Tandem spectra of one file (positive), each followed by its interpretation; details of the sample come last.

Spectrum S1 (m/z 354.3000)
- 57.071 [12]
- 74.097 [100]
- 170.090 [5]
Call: The ion is C21H40NO3+. Estimated probability 0.95. RT = 521 s.
Peaks: 57.071 C4H9+; 74.097 C4H12N+

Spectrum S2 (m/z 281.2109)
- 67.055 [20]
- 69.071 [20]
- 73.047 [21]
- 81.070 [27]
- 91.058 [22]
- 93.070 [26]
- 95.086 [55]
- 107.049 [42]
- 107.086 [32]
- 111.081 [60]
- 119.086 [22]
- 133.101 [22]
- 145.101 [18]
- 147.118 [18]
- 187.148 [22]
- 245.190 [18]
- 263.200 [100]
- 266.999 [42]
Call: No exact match. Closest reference: FA 18:2;O3 ([M+H-2H2O]+ 293.2111), shifted by -12.0000 (-C). (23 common, 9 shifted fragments) Ion formula C17H29O3+. The link is tentative. RT = 522 s.
Peaks: 67.055 C5H7+; 69.071 C5H9+; 81.070 C6H9+; 93.070 C7H9+; 95.086 C7H11+; 107.049 C7H7O+; 107.086 C8H11+; 111.081 C7H11O+; 119.086 C9H11+; 133.101 C10H13+; 145.101 C11H13+; 147.118 C11H15+; 245.190 C17H25O+; 263.200 C17H27O2+

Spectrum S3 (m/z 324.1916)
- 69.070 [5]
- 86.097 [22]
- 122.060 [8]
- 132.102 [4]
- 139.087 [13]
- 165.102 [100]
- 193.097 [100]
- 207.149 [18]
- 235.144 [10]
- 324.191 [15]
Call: Tentative composition C16H26N3O4+. Estimated probability 0.51. RT = 522 s.
Peaks: 69.070 C5H9+; 86.097 C5H12N+; 122.060 C7H8NO+; 132.102 C6H14NO2+; 139.087 C7H11N2O+; 165.102 C9H13N2O+; 193.097 C10H13N2O2+; 207.149 C12H19N2O+; 235.144 C13H19N2O2+; 324.191 precursor

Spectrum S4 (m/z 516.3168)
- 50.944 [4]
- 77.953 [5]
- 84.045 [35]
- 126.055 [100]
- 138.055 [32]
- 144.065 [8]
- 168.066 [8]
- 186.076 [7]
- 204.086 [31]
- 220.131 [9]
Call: The ion is C26H46NO9+. Likely class: Organooxygen compounds. Estimated probability 0.95. RT = 523 s.
Peaks: 84.045 C4H6NO+; 126.055 C6H8NO2+; 138.055 C7H8NO2+; 168.066 C8H10NO3+; 186.076 C8H12NO4+; 204.086 C8H14NO5+

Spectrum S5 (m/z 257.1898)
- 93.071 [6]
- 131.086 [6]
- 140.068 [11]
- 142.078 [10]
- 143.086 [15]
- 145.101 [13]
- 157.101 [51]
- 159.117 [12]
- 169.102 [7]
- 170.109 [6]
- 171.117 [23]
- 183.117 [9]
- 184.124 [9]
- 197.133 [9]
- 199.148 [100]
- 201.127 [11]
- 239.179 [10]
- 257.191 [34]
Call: The ion is C18H25O+. Estimated probability 1.00. RT = 526 s.
Peaks: 93.071 C7H9+; 131.086 C10H11+; 142.078 C11H10+•; 143.086 C11H11+; 145.101 C11H13+; 157.101 C12H13+; 159.117 C12H15+; 169.102 C13H13+; 171.117 C13H15+; 183.117 C14H15+; 197.133 C15H17+; 199.148 C15H19+; 201.127 C14H17O+; 239.179 C18H23+; 257.191 precursor

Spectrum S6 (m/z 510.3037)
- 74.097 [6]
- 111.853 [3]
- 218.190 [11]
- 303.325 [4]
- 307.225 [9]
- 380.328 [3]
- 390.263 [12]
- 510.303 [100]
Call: Not annotated. RT = 526 s

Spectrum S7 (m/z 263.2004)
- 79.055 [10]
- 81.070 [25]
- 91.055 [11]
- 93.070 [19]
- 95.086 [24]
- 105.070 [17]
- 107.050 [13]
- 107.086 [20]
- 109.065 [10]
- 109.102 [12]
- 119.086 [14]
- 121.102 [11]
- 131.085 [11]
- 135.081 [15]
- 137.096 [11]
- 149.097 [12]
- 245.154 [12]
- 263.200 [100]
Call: The ion is C17H27O2+. Estimated probability 1.00. RT = 528 s.
Peaks: 79.055 C6H7+; 81.070 C6H9+; 91.055 C7H7+; 93.070 C7H9+; 95.086 C7H11+; 105.070 C8H9+; 107.050 C7H7O+; 107.086 C8H11+; 109.065 C7H9O+; 109.102 C8H13+; 119.086 C9H11+; 121.102 C9H13+; 131.085 C10H11+; 135.081 C9H11O+; 137.096 C9H13O+; 149.097 C10H13O+; 263.200 precursor

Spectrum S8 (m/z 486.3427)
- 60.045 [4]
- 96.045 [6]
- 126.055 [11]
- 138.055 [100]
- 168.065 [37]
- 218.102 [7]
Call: The ion is C26H48NO7+. Estimated probability 0.98. RT = 530 s.
Peaks: 60.045 C2H6NO+; 96.045 C5H6NO+; 126.055 C6H8NO2+; 138.055 C7H8NO2+; 168.065 C8H10NO3+; 218.102 C9H16NO5+

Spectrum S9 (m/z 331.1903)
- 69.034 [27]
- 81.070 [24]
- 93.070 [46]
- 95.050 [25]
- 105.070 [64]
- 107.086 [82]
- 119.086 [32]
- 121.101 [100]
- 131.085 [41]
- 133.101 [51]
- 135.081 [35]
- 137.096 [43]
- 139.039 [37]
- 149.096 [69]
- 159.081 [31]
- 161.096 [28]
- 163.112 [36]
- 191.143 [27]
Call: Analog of 7-ethenyl-1,4a,7-trimethyl-6-oxo-2,3,4,8,8a,9,10,10a-octahydrophenanthrene-1-carboxylic acid (C=CC1(C)CC2CCC3C(C)(C(=O)O)CCCC3(C)C2=CC1=O); mass difference +13.9793, +O -H2. (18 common, 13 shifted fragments) Formula C20H26O4, [M+H]+. Treat the relationship as a lead only. RT = 531 s.
Peaks: 81.070 C6H9+; 93.070 C7H9+; 95.050 C6H7O+; 105.070 C8H9+; 107.086 C8H11+; 119.086 C9H11+; 121.101 C9H13+; 131.085 C10H11+; 133.101 C10H13+; 135.081 C9H11O+; 137.096 C9H13O+; 149.096 C10H13O+; 159.081 C11H11O+; 161.096 C11H13O+; 163.112 C11H15O+

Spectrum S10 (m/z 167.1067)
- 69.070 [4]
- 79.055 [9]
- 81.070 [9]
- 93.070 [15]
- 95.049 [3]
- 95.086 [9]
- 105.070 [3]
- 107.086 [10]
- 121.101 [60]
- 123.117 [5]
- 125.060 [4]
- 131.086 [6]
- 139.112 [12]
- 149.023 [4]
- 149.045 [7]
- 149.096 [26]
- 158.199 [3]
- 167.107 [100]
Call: Likely formula C10H14O2 ([M+H]+, ion C10H15O2+). Estimated probability 0.92. RT = 534 s.
Peaks: 69.070 C5H9+; 79.055 C6H7+; 81.070 C6H9+; 93.070 C7H9+; 95.049 C6H7O+; 95.086 C7H11+; 105.070 C8H9+; 107.086 C8H11+; 121.101 C9H13+; 123.117 C9H15+; 125.060 C7H9O2+; 131.086 C10H11+; 139.112 C9H15O+; 149.096 C10H13O+; 167.107 precursor

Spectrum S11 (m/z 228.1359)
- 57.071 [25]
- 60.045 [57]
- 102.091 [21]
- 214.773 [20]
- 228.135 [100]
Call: Likely formula C13H19NO ([M+Na]+, ion C13H19NNaO+). Likely class: Fatty Acyls. Another ion of the same compound would help confirm this. Estimated probability 0.93. RT = 535 s.
Peaks: 57.071 C4H9+; 60.045 C2H6NO+; 102.091 C5H12NO+; 228.135 precursor

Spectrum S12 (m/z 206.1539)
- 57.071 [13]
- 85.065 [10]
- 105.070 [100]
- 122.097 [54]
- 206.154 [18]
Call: Likely formula C13H19NO ([M+H]+, ion C13H20NO+). Likely class: Fatty Acyls. Estimated probability 1.00. RT = 539 s.
Peaks: 57.071 C4H9+; 85.065 C5H9O+; 105.070 C8H9+; 122.097 C8H12N+; 206.154 precursor
Ranked candidates for C13H19NO [M+H]+: N-(2-phenylethyl)pentanamide, CCCCC(=O)NCCc1ccccc1, p=0.19; 3-methyl-n-(2-phenylethyl)butanamide, CC(C)CC(=O)NCCc1ccccc1, p=0.19; 2-Methylbutyric acid 2-phenylethylamide, CCC(C)C(=O)NCCc1ccccc1, p=0.03; other, p=0.59

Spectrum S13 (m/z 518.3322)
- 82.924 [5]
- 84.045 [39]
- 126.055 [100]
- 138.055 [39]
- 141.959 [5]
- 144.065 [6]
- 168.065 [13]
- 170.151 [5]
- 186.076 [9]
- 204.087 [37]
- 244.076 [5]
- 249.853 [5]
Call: The ion is C26H48NO9+. Estimated probability 0.98. RT = 541 s.
Peaks: 84.045 C4H6NO+; 126.055 C6H8NO2+; 138.055 C7H8NO2+; 144.065 C6H10NO3+; 168.065 C8H10NO3+; 186.076 C8H12NO4+; 204.087 C8H14NO5+

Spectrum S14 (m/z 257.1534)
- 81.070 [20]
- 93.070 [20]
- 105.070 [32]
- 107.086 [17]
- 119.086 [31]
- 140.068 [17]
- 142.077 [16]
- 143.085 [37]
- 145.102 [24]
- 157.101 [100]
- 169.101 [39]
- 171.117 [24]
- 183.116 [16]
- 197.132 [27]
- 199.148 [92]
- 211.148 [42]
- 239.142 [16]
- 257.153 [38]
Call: The ion is C17H21O2+. Estimated probability 0.93. RT = 541 s.
Peaks: 81.070 C6H9+; 93.070 C7H9+; 105.070 C8H9+; 107.086 C8H11+; 119.086 C9H11+; 142.077 C11H10+•; 143.085 C11H11+; 145.102 C11H13+; 157.101 C12H13+; 169.101 C13H13+; 171.117 C13H15+; 183.116 C14H15+; 197.132 C15H17+; 199.148 C15H19+; 211.148 C16H19+; 257.153 precursor

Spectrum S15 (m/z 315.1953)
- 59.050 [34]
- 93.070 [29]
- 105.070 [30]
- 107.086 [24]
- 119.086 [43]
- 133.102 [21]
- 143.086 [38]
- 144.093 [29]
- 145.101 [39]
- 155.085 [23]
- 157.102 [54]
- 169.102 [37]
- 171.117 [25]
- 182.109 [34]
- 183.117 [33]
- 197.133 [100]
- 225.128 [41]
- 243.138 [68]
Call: Tentative composition C20H27O3+. Estimated probability 0.80. RT = 543 s.
Peaks: 59.050 C3H7O+; 93.070 C7H9+; 105.070 C8H9+; 107.086 C8H11+; 119.086 C9H11+; 133.102 C10H13+; 143.086 C11H11+; 144.093 C11H12+•; 145.101 C11H13+; 155.085 C12H11+; 157.102 C12H13+; 169.102 C13H13+; 171.117 C13H15+; 182.109 C14H14+•; 183.117 C14H15+; 197.133 C15H17+; 225.128 C16H17O+; 243.138 C16H19O2+

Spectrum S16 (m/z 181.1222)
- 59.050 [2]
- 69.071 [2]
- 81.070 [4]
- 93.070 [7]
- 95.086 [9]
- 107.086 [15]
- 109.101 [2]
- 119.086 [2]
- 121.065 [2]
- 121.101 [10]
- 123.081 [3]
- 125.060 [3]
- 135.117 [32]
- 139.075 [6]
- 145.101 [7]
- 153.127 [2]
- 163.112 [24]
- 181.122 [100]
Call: Neutral formula C11H16O2 ([M+H]+); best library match Dihydroactinidiolide, SMILES CC12CCCC(C)(C)C1=CC(=O)O2. Belongs to Organoheterocyclic compounds / Benzofurans. RT = 543 s.
Peaks: 59.050 C3H7O+; 69.071 C5H9+; 81.070 C6H9+; 93.070 C7H9+; 95.086 C7H11+; 107.086 C8H11+; 109.101 C8H13+; 119.086 C9H11+; 121.065 C8H9O+; 121.101 C9H13+; 123.081 C8H11O+; 125.060 C7H9O2+; 135.117 C10H15+; 139.075 C8H11O2+; 145.101 C11H13+; 153.127 C10H17O+; 163.112 C11H15O+; 181.122 precursor

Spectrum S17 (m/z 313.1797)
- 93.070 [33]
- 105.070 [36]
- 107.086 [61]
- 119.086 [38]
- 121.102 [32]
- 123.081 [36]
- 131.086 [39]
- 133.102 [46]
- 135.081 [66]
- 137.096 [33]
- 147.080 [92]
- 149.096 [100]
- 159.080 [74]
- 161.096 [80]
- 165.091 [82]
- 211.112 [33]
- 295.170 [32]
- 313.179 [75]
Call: The ion is C20H25O3+. Estimated probability 1.00. RT = 548 s.
Peaks: 93.070 C7H9+; 105.070 C8H9+; 107.086 C8H11+; 119.086 C9H11+; 121.102 C9H13+; 123.081 C8H11O+; 131.086 C10H11+; 133.102 C10H13+; 135.081 C9H11O+; 137.096 C9H13O+; 147.080 C10H11O+; 149.096 C10H13O+; 159.080 C11H11O+; 161.096 C11H13O+; 165.091 C10H13O2+; 211.112 C15H15O+; 295.170 C20H23O2+; 313.179 precursor

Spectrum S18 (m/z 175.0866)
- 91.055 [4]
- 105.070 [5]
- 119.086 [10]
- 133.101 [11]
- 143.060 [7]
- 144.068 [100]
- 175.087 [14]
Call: Likely formula C10H10N2O ([M+H]+, ion C10H11N2O+). Estimated probability 0.78. RT = 550 s.
Peaks: 91.055 C7H7+; 105.070 C8H9+; 119.086 C9H11+; 143.060 C9H7N2+; 144.068 C9H8N2+•; 175.087 precursor

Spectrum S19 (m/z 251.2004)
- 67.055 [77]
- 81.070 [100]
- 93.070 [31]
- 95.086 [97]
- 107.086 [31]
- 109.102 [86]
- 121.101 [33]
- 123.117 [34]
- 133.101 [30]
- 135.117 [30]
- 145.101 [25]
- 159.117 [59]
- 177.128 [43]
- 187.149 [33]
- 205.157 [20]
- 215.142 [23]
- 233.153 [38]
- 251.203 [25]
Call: The ion is C16H27O2+. Estimated probability 1.00. RT = 552 s.
Peaks: 67.055 C5H7+; 81.070 C6H9+; 93.070 C7H9+; 95.086 C7H11+; 107.086 C8H11+; 109.102 C8H13+; 121.101 C9H13+; 123.117 C9H15+; 133.101 C10H13+; 135.117 C10H15+; 177.128 C12H17O+; 187.149 C14H19+; 251.203 precursor

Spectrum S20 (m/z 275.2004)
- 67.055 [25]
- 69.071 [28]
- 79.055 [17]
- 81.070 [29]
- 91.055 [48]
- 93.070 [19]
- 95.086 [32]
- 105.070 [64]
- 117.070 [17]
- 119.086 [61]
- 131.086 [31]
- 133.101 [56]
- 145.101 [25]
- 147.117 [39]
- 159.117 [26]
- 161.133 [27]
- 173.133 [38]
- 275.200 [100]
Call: The ion is C18H27O2+. Likely class: Fatty Acyls. Estimated probability 1.00. RT = 553 s.
Peaks: 67.055 C5H7+; 69.071 C5H9+; 79.055 C6H7+; 81.070 C6H9+; 91.055 C7H7+; 93.070 C7H9+; 95.086 C7H11+; 105.070 C8H9+; 117.070 C9H9+; 119.086 C9H11+; 131.086 C10H11+; 133.101 C10H13+; 145.101 C11H13+; 147.117 C11H15+; 159.117 C12H15+; 161.133 C12H17+; 173.133 C13H17+; 275.200 precursor

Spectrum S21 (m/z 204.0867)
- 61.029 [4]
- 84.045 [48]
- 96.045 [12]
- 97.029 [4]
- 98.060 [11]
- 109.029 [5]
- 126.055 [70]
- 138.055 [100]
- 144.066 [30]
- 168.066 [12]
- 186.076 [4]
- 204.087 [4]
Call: Level 2: N-acetylglucosamine | C8H15NO6 | [M+H-H2O]+ | OC1OC(CO)C(O)C(O)C1N=C(C)O The spectrum does not separate it from N-Acetyl-D-Mannosamine (CC(=O)NC(C=O)C(O)C(O)C(O)CO). RT = 554 s.
Peaks: 61.029 C2H5O2+; 84.045 C4H6NO+; 96.045 C5H6NO+; 97.029 C5H5O2+; 98.060 C5H8NO+; 109.029 C6H5O2+; 126.055 C6H8NO2+; 138.055 C7H8NO2+; 144.066 C6H10NO3+; 168.066 C8H10NO3+; 186.076 C8H12NO4+; 204.087 precursor

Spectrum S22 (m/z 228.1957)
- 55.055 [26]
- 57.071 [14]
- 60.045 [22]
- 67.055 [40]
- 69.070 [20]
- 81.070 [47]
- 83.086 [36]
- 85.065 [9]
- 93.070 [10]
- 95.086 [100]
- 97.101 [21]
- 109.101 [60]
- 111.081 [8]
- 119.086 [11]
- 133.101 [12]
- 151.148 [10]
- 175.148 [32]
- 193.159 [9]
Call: The ion is C13H26NO2+. Estimated probability 1.00. RT = 556 s.
Peaks: 55.055 C4H7+; 57.071 C4H9+; 60.045 C2H6NO+; 67.055 C5H7+; 69.070 C5H9+; 81.070 C6H9+; 83.086 C6H11+; 85.065 C5H9O+; 93.070 C7H9+; 95.086 C7H11+; 97.101 C7H13+; 109.101 C8H13+; 111.081 C7H11O+; 119.086 C9H11+; 133.101 C10H13+; 151.148 C11H19+; 175.148 C13H19+; 193.159 C13H21O+

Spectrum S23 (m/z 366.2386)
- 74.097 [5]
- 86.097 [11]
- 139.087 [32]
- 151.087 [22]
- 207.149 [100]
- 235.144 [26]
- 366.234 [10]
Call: Likely formula C19H31N3O4 ([M+H]+, ion C19H32N3O4+). Likely class: Carboxylic acids and derivatives. Estimated probability 0.79. RT = 558 s.
Peaks: 74.097 C4H12N+; 86.097 C5H12N+; 139.087 C7H11N2O+; 151.087 C8H11N2O+; 207.149 C12H19N2O+; 235.144 C13H19N2O2+

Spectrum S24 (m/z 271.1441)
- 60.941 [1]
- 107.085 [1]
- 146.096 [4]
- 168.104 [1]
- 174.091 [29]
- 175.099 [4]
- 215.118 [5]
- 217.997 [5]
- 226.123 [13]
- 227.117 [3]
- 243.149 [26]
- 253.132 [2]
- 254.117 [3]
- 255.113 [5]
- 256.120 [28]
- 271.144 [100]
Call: Likely formula C16H18N2O2 ([M+H]+, ion C16H19N2O2+). Estimated probability 0.95. RT = 568 s.
Peaks: 107.085 C8H11+; 146.096 C10H12N+; 174.091 C11H12NO+; 175.099 C11H13NO+•; 215.118 C13H15N2O+; 226.123 C15H16NO+; 243.149 C15H19N2O+; 255.113 C15H15N2O2+; 256.120 C15H16N2O2+•; 271.144 precursor
Ranked candidates for C16H18N2O2 [M+H]+: CC1=C(C)C(=Cc2[nH]c3c(c2C)CCCC3=O)NC1=O, p=0.07; COc1ccc2[nH]c3c(c2c1)CCN1C(=O)CCC31C, p=0.07; 2-amino-1,4a,7,9-tetramethyl-4H-phenoxazin-3-one, CC1=C(N)C(=O)CC2(C)Oc3cc(C)cc(C)c3N=C12, p=0.04; other, p=0.82

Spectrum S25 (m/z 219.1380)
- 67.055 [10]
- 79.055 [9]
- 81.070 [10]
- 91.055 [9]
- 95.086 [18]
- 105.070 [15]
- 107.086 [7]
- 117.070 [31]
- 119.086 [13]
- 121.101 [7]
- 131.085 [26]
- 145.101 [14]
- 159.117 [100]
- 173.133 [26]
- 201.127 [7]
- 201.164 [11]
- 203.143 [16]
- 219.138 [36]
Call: The ion is C14H19O2+. Estimated probability 1.00. RT = 568 s.
Peaks: 67.055 C5H7+; 79.055 C6H7+; 81.070 C6H9+; 91.055 C7H7+; 95.086 C7H11+; 105.070 C8H9+; 107.086 C8H11+; 117.070 C9H9+; 119.086 C9H11+; 121.101 C9H13+; 131.085 C10H11+; 145.101 C11H13+; 159.117 C12H15+; 173.133 C13H17+; 201.127 C14H17O+; 219.138 precursor

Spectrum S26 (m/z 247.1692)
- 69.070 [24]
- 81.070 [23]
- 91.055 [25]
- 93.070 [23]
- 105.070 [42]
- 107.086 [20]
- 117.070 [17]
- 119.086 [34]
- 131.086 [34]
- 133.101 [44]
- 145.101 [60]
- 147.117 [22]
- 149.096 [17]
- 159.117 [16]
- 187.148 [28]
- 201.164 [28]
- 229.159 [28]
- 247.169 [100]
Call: The ion is C16H23O2+. Estimated probability 1.00. RT = 569 s.
Peaks: 69.070 C5H9+; 81.070 C6H9+; 91.055 C7H7+; 93.070 C7H9+; 105.070 C8H9+; 107.086 C8H11+; 117.070 C9H9+; 119.086 C9H11+; 131.086 C10H11+; 133.101 C10H13+; 145.101 C11H13+; 147.117 C11H15+; 149.096 C10H13O+; 159.117 C12H15+; 187.148 C14H19+; 201.164 C15H21+; 229.159 C16H21O+; 247.169 precursor

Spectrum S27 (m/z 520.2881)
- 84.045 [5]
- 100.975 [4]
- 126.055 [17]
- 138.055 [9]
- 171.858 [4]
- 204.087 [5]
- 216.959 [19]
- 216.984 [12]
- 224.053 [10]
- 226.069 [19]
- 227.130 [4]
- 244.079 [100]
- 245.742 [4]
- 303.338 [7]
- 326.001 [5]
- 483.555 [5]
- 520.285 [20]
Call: Likely formula C26H43NO8 ([M+Na]+, ion C26H43NNaO8+). Likely class: Organooxygen compounds. Estimated probability 0.91. RT = 569 s.
Peaks: 84.045 C4H6NO+; 126.055 C6H8NO2+; 138.055 C7H8NO2+; 204.087 C8H14NO5+; 224.053 C8H11NNaO5+; 226.069 C8H13NNaO5+; 244.079 C8H15NNaO6+; 520.285 precursor

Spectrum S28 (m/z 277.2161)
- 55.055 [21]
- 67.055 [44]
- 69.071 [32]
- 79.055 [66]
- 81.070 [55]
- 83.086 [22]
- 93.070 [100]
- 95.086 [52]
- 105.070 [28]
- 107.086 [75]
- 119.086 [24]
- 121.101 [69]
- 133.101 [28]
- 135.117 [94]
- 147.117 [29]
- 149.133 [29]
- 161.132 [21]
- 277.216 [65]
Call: The ion is C18H29O2+. Estimated probability 1.00. RT = 575 s.
Peaks: 55.055 C4H7+; 67.055 C5H7+; 69.071 C5H9+; 79.055 C6H7+; 81.070 C6H9+; 83.086 C6H11+; 93.070 C7H9+; 95.086 C7H11+; 105.070 C8H9+; 107.086 C8H11+; 119.086 C9H11+; 121.101 C9H13+; 133.101 C10H13+; 135.117 C10H15+; 147.117 C11H15+; 149.133 C11H17+; 161.132 C12H17+; 277.216 precursor

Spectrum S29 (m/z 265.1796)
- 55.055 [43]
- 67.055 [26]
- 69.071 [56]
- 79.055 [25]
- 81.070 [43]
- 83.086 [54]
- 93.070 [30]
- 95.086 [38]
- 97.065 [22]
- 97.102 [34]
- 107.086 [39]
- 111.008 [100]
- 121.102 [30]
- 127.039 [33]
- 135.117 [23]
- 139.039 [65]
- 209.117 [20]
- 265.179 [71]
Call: The ion is C16H25O3+. Estimated probability 0.99. RT = 578 s.
Peaks: 55.055 C4H7+; 67.055 C5H7+; 69.071 C5H9+; 79.055 C6H7+; 81.070 C6H9+; 83.086 C6H11+; 93.070 C7H9+; 95.086 C7H11+; 97.065 C6H9O+; 97.102 C7H13+; 107.086 C8H11+; 111.008 C5H3O3+; 121.102 C9H13+; 127.039 C6H7O3+; 135.117 C10H15+; 139.039 C7H7O3+; 265.179 precursor
Ranked candidates for C16H24O3 [M+H]+: 4-hydroxy-6-undec-10-enylpyran-2-one, C=CCCCCCCCCCc1cc(O)cc(=O)o1, p=0.15; other, p=0.85

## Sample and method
Source: Calothrix sp. PCC 6303
Mass spectrometer: Q Exactive HF
Run details: extract: solid phase extraction; setting: shaking flask culture; material: culture supernatant
Data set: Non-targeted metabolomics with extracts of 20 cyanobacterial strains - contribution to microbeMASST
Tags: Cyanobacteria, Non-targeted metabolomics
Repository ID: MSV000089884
